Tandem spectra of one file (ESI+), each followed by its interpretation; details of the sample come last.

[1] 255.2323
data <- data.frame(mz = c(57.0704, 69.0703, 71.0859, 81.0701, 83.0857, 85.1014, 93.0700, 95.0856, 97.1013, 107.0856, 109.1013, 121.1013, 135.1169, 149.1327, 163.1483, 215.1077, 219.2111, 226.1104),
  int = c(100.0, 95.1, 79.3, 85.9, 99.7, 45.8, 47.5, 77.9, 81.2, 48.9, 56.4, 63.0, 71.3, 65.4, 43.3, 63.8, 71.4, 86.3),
  ann = c("C4H9+ (C12H22O2 lost)", "C5H9+ (C11H22O2 lost)", "C5H11+ (C11H20O2 lost)", "C6H9+ (C10H22O2 lost)", "C6H11+ (C10H20O2 lost)", "C6H13+ (C10H18O2 lost)", "C7H9+ (C9H22O2 lost)", "C7H11+ (C9H20O2 lost)", "C7H13+ (C9H18O2 lost)", "C8H11+ (C8H20O2 lost)", "C8H13+ (C8H18O2 lost)", NA, "C10H15+ (C6H16O2 lost)", NA, NA, NA, "C16H27+ (2 H2O lost)", NA))
Result: Ion formula C16H31O2+; adduct and structure open. RT 319 s.

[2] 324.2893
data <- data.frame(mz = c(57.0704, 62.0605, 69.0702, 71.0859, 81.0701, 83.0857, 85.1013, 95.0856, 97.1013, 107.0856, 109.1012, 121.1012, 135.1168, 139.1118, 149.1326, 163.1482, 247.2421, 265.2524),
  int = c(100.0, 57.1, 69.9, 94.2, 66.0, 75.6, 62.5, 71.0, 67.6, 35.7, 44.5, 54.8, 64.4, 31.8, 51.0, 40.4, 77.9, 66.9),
  ann = c("C4H9+", "C2H8NO+", "C5H9+", "C5H11+", "C6H9+", "C6H11+", "C6H13+", "C7H11+", "C7H13+", "C8H11+", "C8H13+", NA, "C10H15+ (C10H23NO2 lost)", "C9H15O+ (C11H23NO lost)", "C11H17+ (C9H21NO2 lost)", "C12H19+ (C8H19NO2 lost)", "C18H31+ (C2H7NO2 lost)", "C18H33O+ (C2H5NO lost)"))
Result: [M+H]+ of NAE 18:2, C20H37NO2 (rule-based lipid annotation). The chain is known only by its carbons and double bonds. RT 325 s.

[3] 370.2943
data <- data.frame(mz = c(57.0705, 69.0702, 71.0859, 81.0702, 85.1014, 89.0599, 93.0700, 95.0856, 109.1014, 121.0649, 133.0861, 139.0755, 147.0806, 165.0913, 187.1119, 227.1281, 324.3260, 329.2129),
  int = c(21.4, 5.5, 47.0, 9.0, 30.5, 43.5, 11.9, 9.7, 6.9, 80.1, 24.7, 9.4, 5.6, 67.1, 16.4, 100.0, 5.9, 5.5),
  ann = c("C4H9+", "C5H9+", "C5H11+", "C6H9+", "C6H13+", NA, "C7H9+", "C7H11+", "C8H13+", "C8H9O+", NA, "C8H11O2+", "C10H11O+", "C10H13O2+", "C13H15O+ (C8H25NO3 lost)", "C12H19O4+ (C9H21N lost)", NA, NA))
Result: Ion C21H40NO4+, likely [M+NH4]+ of C21H36O4; structure open. Class: Phenol ethers. RT 326 s.
Candidates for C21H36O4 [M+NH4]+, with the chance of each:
CCCCCCC(C)(C)c1ccc(OCCOCCOCCO)cc1 (0.30)
not listed (0.70)

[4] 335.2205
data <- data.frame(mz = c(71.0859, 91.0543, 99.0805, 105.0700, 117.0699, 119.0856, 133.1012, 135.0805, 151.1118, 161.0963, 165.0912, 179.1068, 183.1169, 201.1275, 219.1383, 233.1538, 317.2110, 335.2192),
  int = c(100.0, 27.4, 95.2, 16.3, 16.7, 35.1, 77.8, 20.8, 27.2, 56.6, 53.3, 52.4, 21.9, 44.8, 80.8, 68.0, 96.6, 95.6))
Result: No annotation. RT 316 s.

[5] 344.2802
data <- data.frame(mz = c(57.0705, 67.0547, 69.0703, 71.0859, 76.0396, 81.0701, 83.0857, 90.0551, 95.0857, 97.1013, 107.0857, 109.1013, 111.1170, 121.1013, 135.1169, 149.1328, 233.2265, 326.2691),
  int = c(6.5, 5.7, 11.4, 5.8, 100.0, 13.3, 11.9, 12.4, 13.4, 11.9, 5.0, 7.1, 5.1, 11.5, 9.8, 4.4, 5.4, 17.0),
  ann = c("C4H9+", "C5H7+", "C5H9+", "C5H11+", "C2H6NO2+", "C6H9+", "C6H11+", "C3H8NO2+", "C7H11+", "C7H13+", "C8H11+", "C8H13+", "C8H15+", NA, "C10H15+", "C11H17+ (C8H21NO4 lost)", "C17H29+ (C2H9NO4 lost)", "C19H36NO3+ (H2O lost)"))
Result: Ion formula C19H38NO4+; adduct and structure open. Class: Carboxylic acids and derivatives. RT 322 s.

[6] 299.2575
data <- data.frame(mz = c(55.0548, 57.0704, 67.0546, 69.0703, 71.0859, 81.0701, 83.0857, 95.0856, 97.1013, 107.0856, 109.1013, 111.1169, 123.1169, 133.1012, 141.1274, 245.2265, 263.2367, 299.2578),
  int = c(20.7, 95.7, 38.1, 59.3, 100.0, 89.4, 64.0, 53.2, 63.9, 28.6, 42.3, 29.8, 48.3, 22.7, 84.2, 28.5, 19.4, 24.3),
  ann = c("C4H7+", "C4H9+", "C5H7+", "C5H9+", "C5H11+", "C6H9+", "C6H11+", "C7H11+", "C7H13+", "C8H11+ (C10H24O3 lost)", "C8H13+ (C10H22O3 lost)", "C8H15+ (C10H20O3 lost)", "C9H15+ (C9H20O3 lost)", "C10H13+ (C8H22O3 lost)", "C9H17O+ (C9H18O2 lost)", "C18H29+ (3 H2O lost)", "C18H31O+ (2 H2O lost)", "precursor"))
Result: Ion formula C18H35O3+; adduct and structure open. Class: Fatty Acyls. RT 327 s.

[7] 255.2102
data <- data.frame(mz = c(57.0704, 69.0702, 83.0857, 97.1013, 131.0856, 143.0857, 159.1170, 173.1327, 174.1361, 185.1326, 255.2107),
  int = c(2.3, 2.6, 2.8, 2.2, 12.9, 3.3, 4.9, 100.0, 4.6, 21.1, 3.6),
  ann = c(NA, NA, NA, NA, "C10H11+ (C9H16 lost)", NA, "C12H15+ (C7H12 lost)", "C13H17+ (C6H10 lost)", NA, "C14H17+ (C5H10 lost)", "precursor"))
Result: Ion formula C19H27+; adduct and structure open. RT 322 s.
Candidates, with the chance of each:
C=C1CCCC2(C)c3ccc(C(C)C)cc3CCC12 as [M+H]+ (0.30)
18-Norabieta-8,11,13-trien-4-ol, CC(C)c1ccc2c(c1)CCC1C(C)(O)CCCC21C as [M+H-H2O]+ (0.28)
C=C1CCC(C)C2c3ccc(C(C)C)cc3CCC12 as [M+H]+ (0.06)
CC1=CCC2(C)c3ccc(C(C)C)cc3CCC2C1 as [M+H]+ (0.05)
not listed (0.31)

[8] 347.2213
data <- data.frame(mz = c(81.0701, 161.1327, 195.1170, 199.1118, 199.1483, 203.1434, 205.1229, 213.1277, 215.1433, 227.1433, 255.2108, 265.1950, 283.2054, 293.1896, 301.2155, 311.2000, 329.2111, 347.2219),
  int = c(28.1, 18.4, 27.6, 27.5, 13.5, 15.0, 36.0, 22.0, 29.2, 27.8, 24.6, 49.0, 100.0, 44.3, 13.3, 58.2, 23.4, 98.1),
  ann = c("C6H9+", "C12H17+ (C9H14O4 lost)", NA, "C14H15O+ (C7H16O3 lost)", "C15H19+ (C6H12O4 lost)", "C14H19O+ (C7H12O3 lost)", "C13H17O2+ (C8H14O2 lost)", "C15H17O+ (C6H14O3 lost)", "C15H19O+ (C6H12O3 lost)", "C16H19O+ (C5H12O3 lost)", "C19H27+ (C2H4O4 lost)", "C20H25+ (CH6O4 lost)", "C20H27O+ (CH2O2 + H2O lost)", "C21H25O+ (3 H2O lost)", "C20H29O2+ (CH2O2 lost)", "C21H27O2+ (2 H2O lost)", "C21H29O3+ (H2O lost)", "precursor"))
Result: Ion C21H31O4+, likely [M+H]+ of C21H30O4; structure open. RT 318 s.
Candidates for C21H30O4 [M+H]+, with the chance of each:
CC(C)=CCCC(O)C=CC1C=CC(=O)C1CC=CCCCC(=O)O (0.09)
CCCCCC1=CC2=C(C(O)C1)C1C=C(C(=O)O)CCC1C(C)(C)O2 (0.05)
not listed (0.86)

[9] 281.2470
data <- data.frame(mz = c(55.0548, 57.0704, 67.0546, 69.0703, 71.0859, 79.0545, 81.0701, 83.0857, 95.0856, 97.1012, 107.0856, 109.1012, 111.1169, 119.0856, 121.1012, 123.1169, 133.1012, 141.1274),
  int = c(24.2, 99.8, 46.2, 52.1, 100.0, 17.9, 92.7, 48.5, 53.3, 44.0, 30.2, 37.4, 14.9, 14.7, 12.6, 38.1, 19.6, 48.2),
  ann = c("C4H7+", "C4H9+", "C5H7+", "C5H9+", "C5H11+", "C6H7+", "C6H9+", "C6H11+ (C12H22O2 lost)", "C7H11+ (C11H22O2 lost)", "C7H13+ (C11H20O2 lost)", "C8H11+ (C10H22O2 lost)", "C8H13+ (C10H20O2 lost)", "C8H15+ (C10H18O2 lost)", "C9H11+ (C9H22O2 lost)", NA, "C9H15+ (C9H18O2 lost)", "C10H13+ (C8H20O2 lost)", "C9H17O+ (C9H16O lost)"))
Result: Ion formula C18H33O2+; adduct and structure open. Class: Fatty Acyls. RT 328 s.

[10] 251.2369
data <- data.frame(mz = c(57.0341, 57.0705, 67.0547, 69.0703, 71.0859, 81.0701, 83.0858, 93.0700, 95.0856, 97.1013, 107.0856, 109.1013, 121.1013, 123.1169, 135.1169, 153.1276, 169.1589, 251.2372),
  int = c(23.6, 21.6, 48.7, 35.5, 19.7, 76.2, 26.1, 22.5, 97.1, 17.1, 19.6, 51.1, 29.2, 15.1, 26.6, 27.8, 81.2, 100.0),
  ann = c("C3H5O+ (C14H26 lost)", "C4H9+ (C13H22O lost)", "C5H7+ (C12H24O lost)", "C5H9+ (C12H22O lost)", "C5H11+ (C12H20O lost)", "C6H9+ (C11H22O lost)", "C6H11+ (C11H20O lost)", "C7H9+ (C10H22O lost)", "C7H11+ (C10H20O lost)", "C7H13+ (C10H18O lost)", "C8H11+ (C9H20O lost)", "C8H13+ (C9H18O lost)", NA, "C9H15+ (C8H16O lost)", "C10H15+ (C7H16O lost)", "C10H17O+ (C7H14 lost)", "C11H21O+ (C6H10 lost)", "precursor"))
Result: Ion formula C17H31O+; adduct and structure open. RT 323 s.

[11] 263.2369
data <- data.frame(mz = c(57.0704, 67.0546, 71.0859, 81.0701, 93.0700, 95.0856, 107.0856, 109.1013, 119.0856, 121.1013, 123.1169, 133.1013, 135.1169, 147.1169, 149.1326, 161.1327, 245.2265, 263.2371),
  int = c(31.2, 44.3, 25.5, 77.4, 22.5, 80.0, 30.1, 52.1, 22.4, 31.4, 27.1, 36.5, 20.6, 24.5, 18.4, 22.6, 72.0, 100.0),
  ann = c("C4H9+", "C5H7+ (C13H24O lost)", "C5H11+ (C13H20O lost)", "C6H9+ (C12H22O lost)", "C7H9+ (C11H22O lost)", "C7H11+ (C11H20O lost)", "C8H11+ (C10H20O lost)", "C8H13+ (C10H18O lost)", "C9H11+ (C9H20O lost)", NA, "C9H15+ (C9H16O lost)", "C10H13+ (C8H18O lost)", "C10H15+ (C8H16O lost)", "C11H15+ (C7H16O lost)", "C11H17+ (C7H14O lost)", "C12H17+ (C6H14O lost)", "C18H29+ (H2O lost)", "precursor"))
Result: Ion formula C18H31O+; adduct and structure open. Class: Fatty Acyls. RT 327 s.

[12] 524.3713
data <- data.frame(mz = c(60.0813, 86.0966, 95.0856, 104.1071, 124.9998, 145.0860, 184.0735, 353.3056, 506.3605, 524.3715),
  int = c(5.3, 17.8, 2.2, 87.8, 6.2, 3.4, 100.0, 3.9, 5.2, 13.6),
  ann = c("C3H10N+", "C5H12N+", NA, "C5H14NO+", "C2H6O4P+", NA, "C5H15NO4P+", NA, "C26H53NO6P+ (H2O lost)", "precursor"))
Result: [M+H]+ of LPC 18:0, C26H54NO7P (rule-based lipid annotation). RT 324 s.

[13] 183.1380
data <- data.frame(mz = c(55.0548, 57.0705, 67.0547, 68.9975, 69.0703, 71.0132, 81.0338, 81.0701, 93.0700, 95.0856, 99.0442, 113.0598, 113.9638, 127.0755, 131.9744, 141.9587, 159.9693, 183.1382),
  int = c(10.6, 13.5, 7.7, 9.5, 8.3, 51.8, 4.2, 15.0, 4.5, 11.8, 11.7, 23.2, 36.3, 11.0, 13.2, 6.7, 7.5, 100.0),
  ann = c("C4H7+ (C7H12O2 lost)", "C4H9+ (C7H10O2 lost)", "C5H7+ (C6H12O2 lost)", "C3HO2+ (C8H18 lost)", "C5H9+ (C6H10O2 lost)", "C3H3O2+ (C8H16 lost)", "C5H5O+ (C6H14O lost)", "C6H9+ (C5H10O2 lost)", "C7H9+ (C4H10O2 lost)", "C7H11+ (C4H8O2 lost)", "C5H7O2+ (C6H12 lost)", "C6H9O2+ (C5H10 lost)", NA, "C7H11O2+ (C4H8 lost)", NA, NA, NA, "precursor"))
Result: Ion C11H19O2+, likely [M+H]+ of C11H18O2; structure open. RT 323 s.

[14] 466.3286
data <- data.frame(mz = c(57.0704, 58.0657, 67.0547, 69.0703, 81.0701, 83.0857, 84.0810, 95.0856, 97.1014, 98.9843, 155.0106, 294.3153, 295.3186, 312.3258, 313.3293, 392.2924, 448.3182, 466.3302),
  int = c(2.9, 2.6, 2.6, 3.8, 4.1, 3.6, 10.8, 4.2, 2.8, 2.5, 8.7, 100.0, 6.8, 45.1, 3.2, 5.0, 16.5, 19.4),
  ann = c(NA, NA, NA, NA, "C6H9+", NA, "C5H10N+", "C7H11+", NA, NA, "C3H8O5P+", "C20H40N+ (C3H9O6P lost)", NA, "C20H42NO+ (C3H7O5P lost)", NA, "C20H43NO4P+ (C3H6O2 lost)", "C23H47NO5P+ (H2O lost)", "precursor"))
Result: Ion C23H49NO6P+, likely [M+H]+ of C23H48NO6P; structure open. Class: Glycerophospholipids. RT 326 s.

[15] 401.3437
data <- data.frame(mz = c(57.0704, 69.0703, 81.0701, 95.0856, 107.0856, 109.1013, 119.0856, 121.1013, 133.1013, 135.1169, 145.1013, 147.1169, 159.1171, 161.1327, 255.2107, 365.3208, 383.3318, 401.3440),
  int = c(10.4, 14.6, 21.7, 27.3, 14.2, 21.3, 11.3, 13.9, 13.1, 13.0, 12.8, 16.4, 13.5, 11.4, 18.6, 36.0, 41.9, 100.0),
  ann = c("C4H9+", "C5H9+", "C6H9+", "C7H11+", "C8H11+", "C8H13+", "C9H11+", NA, "C10H13+", "C10H15+", "C11H13+", "C11H15+", "C12H15+", "C12H17+", "C19H27+ (C8H18O2 lost)", "C27H41+ (2 H2O lost)", "C27H43O+ (H2O lost)", "precursor"))
Result: Ion formula C27H45O2+; adduct and structure open. Class: Steroids and steroid derivatives. RT 316 s.

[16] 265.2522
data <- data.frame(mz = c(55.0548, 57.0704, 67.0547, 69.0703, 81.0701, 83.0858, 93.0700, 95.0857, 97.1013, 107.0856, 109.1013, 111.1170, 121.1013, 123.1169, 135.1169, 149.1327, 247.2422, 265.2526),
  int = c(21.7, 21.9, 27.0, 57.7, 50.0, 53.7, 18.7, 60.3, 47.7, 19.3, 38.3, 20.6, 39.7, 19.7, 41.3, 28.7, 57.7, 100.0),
  ann = c("C4H7+", "C4H9+", "C5H7+ (C13H26O lost)", "C5H9+ (C13H24O lost)", "C6H9+ (C12H24O lost)", "C6H11+ (C12H22O lost)", "C7H9+ (C11H24O lost)", "C7H11+ (C11H22O lost)", "C7H13+ (C11H20O lost)", "C8H11+ (C10H22O lost)", "C8H13+ (C10H20O lost)", "C8H15+ (C10H18O lost)", NA, "C9H15+ (C9H18O lost)", "C10H15+ (C8H18O lost)", "C11H17+ (C7H16O lost)", "C18H31+ (H2O lost)", "precursor"))
Result: Ion formula C18H33O+; adduct and structure open. RT 325 s.

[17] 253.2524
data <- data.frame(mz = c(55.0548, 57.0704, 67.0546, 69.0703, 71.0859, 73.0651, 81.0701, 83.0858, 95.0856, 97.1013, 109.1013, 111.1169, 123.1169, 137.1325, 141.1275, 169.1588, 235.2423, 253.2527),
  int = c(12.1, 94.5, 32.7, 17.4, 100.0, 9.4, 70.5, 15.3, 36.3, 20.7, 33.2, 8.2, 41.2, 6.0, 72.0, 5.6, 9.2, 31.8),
  ann = c("C4H7+ (C13H26O lost)", "C4H9+ (C13H24O lost)", "C5H7+ (C12H26O lost)", "C5H9+ (C12H24O lost)", "C5H11+ (C12H22O lost)", "C4H9O+ (C13H24 lost)", "C6H9+ (C11H24O lost)", "C6H11+ (C11H22O lost)", "C7H11+ (C10H22O lost)", "C7H13+ (C10H20O lost)", "C8H13+ (C9H20O lost)", "C8H15+ (C9H18O lost)", "C9H15+ (C8H18O lost)", "C10H17+ (C7H16O lost)", "C9H17O+ (C8H16 lost)", "C11H21O+ (C6H12 lost)", "C17H31+ (H2O lost)", "precursor"))
Result: Ion formula C17H33O+; adduct and structure open. RT 328 s.

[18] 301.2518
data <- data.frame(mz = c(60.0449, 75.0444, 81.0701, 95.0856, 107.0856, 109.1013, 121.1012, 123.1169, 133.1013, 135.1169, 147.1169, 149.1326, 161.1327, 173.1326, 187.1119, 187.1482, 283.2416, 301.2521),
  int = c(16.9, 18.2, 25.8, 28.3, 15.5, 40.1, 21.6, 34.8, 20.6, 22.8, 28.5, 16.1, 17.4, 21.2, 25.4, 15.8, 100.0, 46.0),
  ann = c(NA, NA, "C6H9+", "C7H11+", "C8H11+ (C13H22O lost)", "C8H13+ (C13H20O lost)", NA, "C9H15+ (C12H18O lost)", "C10H13+ (C11H20O lost)", "C10H15+ (C11H18O lost)", "C11H15+ (C10H18O lost)", "C11H17+ (C10H16O lost)", "C12H17+ (C9H16O lost)", "C13H17+ (C8H16O lost)", "C13H15O+ (C8H18 lost)", "C14H19+ (C7H14O lost)", "C21H31+ (H2O lost)", "precursor"))
Result: Ion formula C21H33O+; adduct and structure open. Class: Steroids and steroid derivatives. RT 318 s.

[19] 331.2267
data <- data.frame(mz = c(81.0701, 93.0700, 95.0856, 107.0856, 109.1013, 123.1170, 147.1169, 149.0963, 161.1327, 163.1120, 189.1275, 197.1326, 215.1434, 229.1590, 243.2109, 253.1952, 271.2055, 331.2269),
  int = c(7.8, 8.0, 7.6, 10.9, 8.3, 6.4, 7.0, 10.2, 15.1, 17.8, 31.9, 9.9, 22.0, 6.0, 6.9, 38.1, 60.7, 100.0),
  ann = c("C6H9+", "C7H9+", "C7H11+", "C8H11+", "C8H13+", "C9H15+", "C11H15+ (C10H16O3 lost)", "C10H13O+ (C11H18O2 lost)", "C12H17+ (C9H14O3 lost)", "C11H15O+ (C10H16O2 lost)", "C13H17O+ (C8H14O2 lost)", "C15H17+ (C6H14O3 lost)", "C15H19O+ (C6H12O2 lost)", "C16H21O+ (C5H10O2 lost)", "C18H27+ (C3H4O3 lost)", "C19H25+ (C2H6O3 lost)", "C19H27O+ (C2H4O2 lost)", "precursor"))
Result: Ion formula C21H31O3+; adduct and structure open. Class: Prenol lipids. RT 323 s.

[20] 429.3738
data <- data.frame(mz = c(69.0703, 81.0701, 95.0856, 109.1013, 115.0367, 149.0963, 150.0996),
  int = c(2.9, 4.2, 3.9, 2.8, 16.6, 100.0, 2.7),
  ann = c(NA, "C6H9+", NA, NA, NA, "C10H13O+", NA))
Result: Ion formula C29H49O2+; adduct and structure open. Class: Prenol lipids. RT 320 s.
Candidates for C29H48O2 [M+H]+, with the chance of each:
CC(=CCCC(C)CCCC1(C)CCc2c(C)c(O)c(C)c(C)c2O1)CCCC(C)C (0.10)
Cc1cc(C)c2c(c1C)OC(C)(CCCC(C)CCCC(C)CCCC1(C)CO1)CC2 (in silico) (0.03)
not listed (0.87)

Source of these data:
Organism or sample type: Homo sapiens
Mass spectrometer: Q Exactive
Extract: ethanol-water (9:1)
Material: feces
Clinical group: healthy
Method: C18 positive ESI, Q Exactive
Data set: Amerindians UrbanizationGradient
Keywords: feces, urine, skin, urban
Accession: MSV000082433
